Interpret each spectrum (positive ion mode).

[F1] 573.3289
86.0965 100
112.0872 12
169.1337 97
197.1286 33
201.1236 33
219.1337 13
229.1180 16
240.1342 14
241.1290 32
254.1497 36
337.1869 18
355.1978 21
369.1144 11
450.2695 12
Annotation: Level 4: C30H44N4O7 | [M+H]+. It comes off at 3.0 min.
Fragment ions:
86.0965 = C5H12N+
112.0872 = C5H10N3+
169.1337 = C9H17N2O+
197.1286 = C10H17N2O2+
201.1236 = C9H17N2O3+
219.1337 = C9H19N2O4+
229.1180 = C10H17N2O4+
240.1342 = C11H18N3O3+
254.1497 = C12H20N3O3+
337.1869 = C16H25N4O4+
355.1978 = C16H27N4O5+

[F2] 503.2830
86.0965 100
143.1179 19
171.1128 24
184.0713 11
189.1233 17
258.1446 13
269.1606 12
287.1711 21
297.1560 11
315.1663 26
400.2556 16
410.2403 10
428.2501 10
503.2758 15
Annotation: Likely formula C21H38N6O8 ([M+H]+, ion C21H39N6O8+). It comes off at 3.0 min.
Fragment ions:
86.0965 = C5H12N+
143.1179 = C7H15N2O+
171.1128 = C8H15N2O2+
184.0713 = C7H10N3O3+
189.1233 = C8H17N2O3+
258.1446 = C11H20N3O4+
269.1606 = C12H21N4O3+
287.1711 = C12H23N4O4+
297.1560 = C13H21N4O4+
315.1663 = C13H23N4O5+
400.2556 = C18H34N5O5+
410.2403 = C19H32N5O5+ (loss of C2H7NO3)
428.2501 = C19H34N5O6+ (loss of C2H5NO2)

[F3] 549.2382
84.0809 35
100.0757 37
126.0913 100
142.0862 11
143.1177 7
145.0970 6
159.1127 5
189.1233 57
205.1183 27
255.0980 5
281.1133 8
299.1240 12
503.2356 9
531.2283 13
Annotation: Likely formula C22H36N4O12 ([M+H]+, ion C22H37N4O12+). Likely class: Carboxylic acids and derivatives. It comes off at 3.0 min.
Chance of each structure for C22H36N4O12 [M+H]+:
CC(=O)NCCCCC(NC(=O)CC(O)(CC(=O)NC(CCCCN(O)C(C)=O)C(=O)O)C(=O)O)C(=O)O (in silico) 16%
something else 84%
Fragment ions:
84.0809 = C5H10N+
100.0757 = C5H10NO+
126.0913 = C7H12NO+
142.0862 = C7H12NO2+
143.1177 = C7H15N2O+
145.0970 = C6H13N2O2+
159.1127 = C7H15N2O2+
189.1233 = C8H17N2O3+
205.1183 = C8H17N2O4+
255.0980 = C11H15N2O5+
281.1133 = C13H17N2O5+
299.1240 = C13H19N2O6+
503.2356 = C21H35N4O10+ (loss of CH2O2)
531.2283 = C22H35N4O11+ (loss of H2O)

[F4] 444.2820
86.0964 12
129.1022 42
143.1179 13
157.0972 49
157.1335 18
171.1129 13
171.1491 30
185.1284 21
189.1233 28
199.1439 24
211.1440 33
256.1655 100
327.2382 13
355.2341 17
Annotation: Likely formula C20H37N5O6 ([M+H]+, ion C20H38N5O6+). It comes off at 3.0 min.
Fragment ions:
86.0964 = C5H12N+
129.1022 = C6H13N2O+
143.1179 = C7H15N2O+
157.0972 = C7H13N2O2+
157.1335 = C8H17N2O+
171.1129 = C8H15N2O2+
171.1491 = C9H19N2O+
185.1284 = C9H17N2O2+
189.1233 = C8H17N2O3+
199.1439 = C10H19N2O2+
211.1440 = C11H19N2O2+
256.1655 = C12H22N3O3+
327.2382 = C16H31N4O3+
355.2341 = C17H31N4O4+ (loss of C3H7NO2)

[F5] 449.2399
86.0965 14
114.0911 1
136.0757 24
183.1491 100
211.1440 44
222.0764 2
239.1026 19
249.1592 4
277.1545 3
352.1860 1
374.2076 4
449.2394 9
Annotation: Likely formula C22H32N4O6 ([M+H]+, ion C22H33N4O6+). Likely class: Polypeptides. It comes off at 3.0 min.
Chance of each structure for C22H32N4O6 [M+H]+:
CC(C)CC(NC(=O)C1CCCN1)C(=O)NC(Cc1ccc(O)cc1)C(=O)NCC(=O)O (in silico) 9%
CCC(C)C(NC(=O)C1CCCN1)C(=O)NC(Cc1ccc(O)cc1)C(=O)NCC(=O)O (in silico) 6%
something else 85%
Fragment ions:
86.0965 = C5H12N+
136.0757 = C8H10NO+
183.1491 = C10H19N2O+
211.1440 = C11H19N2O2+
239.1026 = C11H15N2O4+
374.2076 = C20H28N3O4+ (loss of C2H5NO2)
449.2394 = C22H33N4O6+ precursor

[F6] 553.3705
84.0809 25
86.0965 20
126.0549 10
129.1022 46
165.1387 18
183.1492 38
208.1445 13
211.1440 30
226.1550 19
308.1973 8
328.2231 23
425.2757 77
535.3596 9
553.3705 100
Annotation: Likely formula C27H48N6O6 ([M+H]+, ion C27H49N6O6+). Likely class: Polypeptides. It comes off at 3.0 min.
Chance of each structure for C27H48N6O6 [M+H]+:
CC(C)CC(NC(=O)C1CCCN1C(=O)C1CCCN1C(=O)C(N)CCCCN)C(=O)NC(C(=O)O)C(C)C (in silico) 10%
CCC(C)C(NC(=O)C1CCCN1C(=O)C1CCCN1C(=O)C(N)CCCCN)C(=O)NC(C(=O)O)C(C)C (in silico) 4%
something else 86%
Fragment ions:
84.0809 = C5H10N+
86.0965 = C5H12N+
126.0549 = C6H8NO2+
129.1022 = C6H13N2O+
165.1387 = C10H17N2+
183.1492 = C10H19N2O+
208.1445 = C11H18N3O+
211.1440 = C11H19N2O2+
226.1550 = C11H20N3O2+
308.1973 = C16H26N3O3+
328.2231 = C16H30N3O4+
425.2757 = C21H37N4O5+
535.3596 = C27H47N6O5+ (loss of H2O)
553.3705 = C27H49N6O6+ precursor

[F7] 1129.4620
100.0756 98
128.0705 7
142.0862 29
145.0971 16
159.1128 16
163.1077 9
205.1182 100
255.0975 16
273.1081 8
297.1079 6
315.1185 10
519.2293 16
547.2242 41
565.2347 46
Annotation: The ion is C44H73N8O26+. It comes off at 3.1 min.
Fragment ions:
100.0756 = C5H10NO+
128.0705 = C6H10NO2+
142.0862 = C7H12NO2+
145.0971 = C6H13N2O2+
159.1128 = C7H15N2O2+
163.1077 = C6H15N2O3+
205.1182 = C8H17N2O4+
255.0975 = C11H15N2O5+
273.1081 = C11H17N2O6+
297.1079 = C13H17N2O6+
315.1185 = C13H19N2O7+

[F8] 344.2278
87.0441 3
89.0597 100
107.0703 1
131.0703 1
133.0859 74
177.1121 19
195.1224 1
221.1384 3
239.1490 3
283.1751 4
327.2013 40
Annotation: Best structure, with high confidence: heptaethylene glycol, OCCOCCOCCOCCOCCOCCOCCO (C14H30O8, [M+NH4]+). Likely class: Organooxygen compounds. It comes off at 3.1 min.
Chance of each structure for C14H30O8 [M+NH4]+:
heptaethylene glycol, OCCOCCOCCOCCOCCOCCOCCO 96%
something else 4%
Fragment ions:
89.0597 = C4H9O2+ (*CCOCCO)
133.0859 = C6H13O3+ (*CCOCCOCCO)
177.1121 = C8H17O4+ (*CCOCCOCCOCCO)
327.2013 = C14H31O8+ (loss of NH3)

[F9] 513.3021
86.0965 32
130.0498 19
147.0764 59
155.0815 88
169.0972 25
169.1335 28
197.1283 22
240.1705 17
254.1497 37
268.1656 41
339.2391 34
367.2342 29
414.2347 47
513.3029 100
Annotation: Likely formula C23H40N6O7 ([M+H]+, ion C23H41N6O7+). It comes off at 3.1 min.
Fragment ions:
86.0965 = C5H12N+
130.0498 = C5H8NO3+
147.0764 = C5H11N2O3+
155.0815 = C7H11N2O2+
169.0972 = C8H13N2O2+
169.1335 = C9H17N2O+
197.1283 = C10H17N2O2+
240.1705 = C12H22N3O2+
254.1497 = C12H20N3O3+
268.1656 = C13H22N3O3+
339.2391 = C17H31N4O3+
367.2342 = C18H31N4O4+
414.2347 = C18H32N5O6+ (loss of C5H9NO)
513.3029 = C23H41N6O7+ precursor

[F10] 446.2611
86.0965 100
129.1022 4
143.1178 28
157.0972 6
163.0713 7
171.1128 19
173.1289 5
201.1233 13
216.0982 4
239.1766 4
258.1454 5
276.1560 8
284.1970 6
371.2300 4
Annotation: Likely formula C19H35N5O7 ([M+H]+, ion C19H36N5O7+). Likely class: Polypeptides. It comes off at 3.1 min.
Fragment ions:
86.0965 = C5H12N+
143.1178 = C7H15N2O+
157.0972 = C7H13N2O2+
163.0713 = C5H11N2O4+
171.1128 = C8H15N2O2+
173.1289 = C8H17N2O2+
201.1233 = C9H17N2O3+
216.0982 = C8H14N3O4+
258.1454 = C11H20N3O4+
276.1560 = C11H22N3O5+
284.1970 = C14H26N3O3+

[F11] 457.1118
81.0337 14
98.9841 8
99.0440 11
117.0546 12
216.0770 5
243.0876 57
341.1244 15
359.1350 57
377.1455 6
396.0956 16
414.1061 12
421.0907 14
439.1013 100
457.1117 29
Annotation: Neutral formula C17H21N4O9P ([M+H]+); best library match flavin mononucleotide, SMILES Cc1cc2nc3c(=O)[nH]c(=O)nc-3n(CC(O)C(O)C(O)COP(=O)(O)O)c2cc1C. It comes off at 3.1 min.
Fragment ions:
81.0337 = C5H5O+
98.9841 = H4O4P+
99.0440 = C5H7O2+
117.0546 = C5H9O3+
216.0770 = C11H10N3O2+
243.0876 = C12H11N4O2+ (*n1c2nc(=O)[nH]c(=O)c-2nc2cc(C)c(C)cc21)
359.1350 = C17H19N4O5+ (loss of H3PO4)
377.1455 = C17H21N4O6+ (loss of HPO3)
396.0956 = C16H19N3O7P+ (loss of CH3NO2)
414.1061 = C16H21N3O8P+ (loss of HNCO)
421.0907 = C17H18N4O7P+ (loss of 2 H2O)
439.1013 = C17H20N4O8P+ (loss of H2O)
457.1117 = C17H22N4O9P+ precursor

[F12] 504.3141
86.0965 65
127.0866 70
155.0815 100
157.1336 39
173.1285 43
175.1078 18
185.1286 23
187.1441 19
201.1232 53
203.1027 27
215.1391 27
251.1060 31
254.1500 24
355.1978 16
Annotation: The ion is C21H42N7O7+. Another ion of the same compound would help confirm this. It comes off at 3.2 min.
Fragment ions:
86.0965 = C5H12N+
127.0866 = C6H11N2O+
155.0815 = C7H11N2O2+
157.1336 = C8H17N2O+
173.1285 = C8H17N2O2+
175.1078 = C7H15N2O3+
185.1286 = C9H17N2O2+
187.1441 = C9H19N2O2+
201.1232 = C9H17N2O3+
203.1027 = C8H15N2O4+
215.1391 = C10H19N2O3+
254.1500 = C12H20N3O3+
355.1978 = C16H27N4O5+

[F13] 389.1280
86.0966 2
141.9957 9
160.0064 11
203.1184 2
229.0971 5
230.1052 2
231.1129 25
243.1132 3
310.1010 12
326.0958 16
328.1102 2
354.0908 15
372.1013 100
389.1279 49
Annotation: The ion is C18H21N4O4S+. It comes off at 3.2 min.
Fragment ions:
141.9957 = C5H4NO2S+
160.0064 = C5H6NO3S+
231.1129 = C13H15N2O2+
310.1010 = C17H16N3OS+ (loss of CH5NO3)
326.0958 = C17H16N3O2S+ (loss of CH5NO2)
354.0908 = C18H16N3O3S+ (loss of H2O + NH3)
372.1013 = C18H18N3O4S+ (loss of NH3)
389.1279 = C18H21N4O4S+ precursor

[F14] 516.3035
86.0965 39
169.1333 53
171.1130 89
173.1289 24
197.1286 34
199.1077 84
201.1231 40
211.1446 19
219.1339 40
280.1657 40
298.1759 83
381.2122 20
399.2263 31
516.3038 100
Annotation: Likely formula C23H41N5O8 ([M+H]+, ion C23H42N5O8+). It comes off at 3.2 min.
Fragment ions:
86.0965 = C5H12N+
169.1333 = C9H17N2O+
171.1130 = C8H15N2O2+
173.1289 = C8H17N2O2+
197.1286 = C10H17N2O2+
199.1077 = C9H15N2O3+
201.1231 = C9H17N2O3+
211.1446 = C11H19N2O2+
219.1339 = C9H19N2O4+
280.1657 = C14H22N3O3+
298.1759 = C14H24N3O4+
381.2122 = C18H29N4O5+
516.3038 = C23H42N5O8+ precursor

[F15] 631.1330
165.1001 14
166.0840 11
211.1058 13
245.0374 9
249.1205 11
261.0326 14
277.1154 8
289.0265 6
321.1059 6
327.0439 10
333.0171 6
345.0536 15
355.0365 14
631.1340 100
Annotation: Best formula C28H19FN8O9 as [M+H]+; not identified further. It comes off at 3.2 min.

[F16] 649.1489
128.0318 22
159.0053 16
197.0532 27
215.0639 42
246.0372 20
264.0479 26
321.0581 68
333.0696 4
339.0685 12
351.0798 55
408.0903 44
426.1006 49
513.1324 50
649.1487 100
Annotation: Likely formula C26H30N2O16 ([M+Na]+, ion C26H30N2NaO16+). It comes off at 3.2 min.
Chance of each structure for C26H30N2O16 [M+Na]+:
O=C(NC(COC(=O)C(CO)NC(=O)c1cc(C2OC(CO)C(O)C(O)C2O)cc(O)c1O)C(=O)O)c1cccc(O)c1O 10%
O=C(NC(COC(=O)C(CO)NC(=O)c1cccc(O)c1O)C(=O)O)c1cc(C2OC(CO)C(O)C(O)C2O)cc(O)c1O 7%
something else 83%
Fragment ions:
128.0318 = C3H7NNaO3+
159.0053 = C7H4NaO3+
197.0532 = C6H10N2NaO4+
215.0639 = C6H12N2NaO5+
246.0372 = C10H9NNaO5+
264.0479 = C10H11NNaO6+
321.0581 = C13H14NaO8+
333.0696 = C13H14N2NaO7+
339.0685 = C13H16NaO9+
351.0798 = C13H16N2NaO8+
408.0903 = C16H19NNaO10+
426.1006 = C16H21NNaO11+
513.1324 = C19H26N2NaO13+
649.1487 = C26H30N2NaO16+ precursor

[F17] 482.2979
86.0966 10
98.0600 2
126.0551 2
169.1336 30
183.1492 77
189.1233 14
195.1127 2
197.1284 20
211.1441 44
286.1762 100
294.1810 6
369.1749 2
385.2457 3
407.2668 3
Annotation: Likely formula C23H39N5O6 ([M+H]+, ion C23H40N5O6+). Likely class: Polypeptides. It comes off at 3.3 min.
Chance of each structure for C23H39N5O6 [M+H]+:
CC(C)CC(NC(=O)C1CCCN1C(=O)C(NC(=O)C1CCCN1)C(C)C)C(=O)NCC(=O)O (in silico) 12%
CCC(C)C(NC(=O)C1CCCN1C(=O)C(NC(=O)C1CCCN1)C(C)C)C(=O)NCC(=O)O (in silico) 7%
something else 81%
Fragment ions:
86.0966 = C5H12N+
169.1336 = C9H17N2O+
183.1492 = C10H19N2O+
189.1233 = C8H17N2O3+
197.1284 = C10H17N2O2+
211.1441 = C11H19N2O2+
286.1762 = C13H24N3O4+
294.1810 = C15H24N3O3+

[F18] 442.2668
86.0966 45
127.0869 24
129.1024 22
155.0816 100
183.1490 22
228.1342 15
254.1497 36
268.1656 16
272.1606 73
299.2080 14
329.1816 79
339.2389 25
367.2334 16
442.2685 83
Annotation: Likely formula C20H35N5O6 ([M+H]+, ion C20H36N5O6+). Likely class: Polypeptides. It comes off at 3.3 min.
Fragment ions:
86.0966 = C5H12N+
127.0869 = C6H11N2O+
129.1024 = C6H13N2O+
155.0816 = C7H11N2O2+
183.1490 = C10H19N2O+
228.1342 = C10H18N3O3+
254.1497 = C12H20N3O3+
268.1656 = C13H22N3O3+
272.1606 = C12H22N3O4+
299.2080 = C14H27N4O3+
329.1816 = C14H25N4O5+
339.2389 = C17H31N4O3+
367.2334 = C18H31N4O4+ (loss of C2H5NO2)
442.2685 = C20H36N5O6+ precursor

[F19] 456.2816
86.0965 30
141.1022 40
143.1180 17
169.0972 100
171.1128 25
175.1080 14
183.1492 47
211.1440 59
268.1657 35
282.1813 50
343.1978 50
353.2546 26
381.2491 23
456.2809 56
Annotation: Likely formula C21H37N5O6 ([M+H]+, ion C21H38N5O6+). Likely class: Polypeptides. It comes off at 3.3 min.
Fragment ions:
86.0965 = C5H12N+
141.1022 = C7H13N2O+
143.1180 = C7H15N2O+
169.0972 = C8H13N2O2+
171.1128 = C8H15N2O2+
175.1080 = C7H15N2O3+
183.1492 = C10H19N2O+
211.1440 = C11H19N2O2+
268.1657 = C13H22N3O3+
282.1813 = C14H24N3O3+
343.1978 = C15H27N4O5+
353.2546 = C18H33N4O3+
381.2491 = C19H33N4O4+ (loss of C2H5NO2)
456.2809 = C21H38N5O6+ precursor

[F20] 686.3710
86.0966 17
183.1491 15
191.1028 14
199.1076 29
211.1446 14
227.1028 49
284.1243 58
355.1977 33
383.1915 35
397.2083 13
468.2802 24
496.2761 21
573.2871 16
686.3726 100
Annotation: Likely formula C30H51N7O11 ([M+H]+, ion C30H52N7O11+). It comes off at 3.3 min.
Fragment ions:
86.0966 = C5H12N+
183.1491 = C10H19N2O+
191.1028 = C7H15N2O4+
199.1076 = C9H15N2O3+
211.1446 = C11H19N2O2+
227.1028 = C10H15N2O4+
284.1243 = C12H18N3O5+
355.1977 = C16H27N4O5+
397.2083 = C18H29N4O6+
468.2802 = C21H42NO10+
573.2871 = C24H41N6O10+
686.3726 = C30H52N7O11+ precursor

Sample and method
Organism or sample type: Escherichia coli
Mass spectrometer: Q Exactive
Preparation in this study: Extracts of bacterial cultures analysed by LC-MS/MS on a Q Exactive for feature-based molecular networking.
Strain: Nissle
Project: LC-MS viewer Example Data E. coli Nissel
Keywords: LC-MS viewer, Feature-based Molecular Networking, Metabolomics, Test Data, KO Mutant, E. coli Nissel
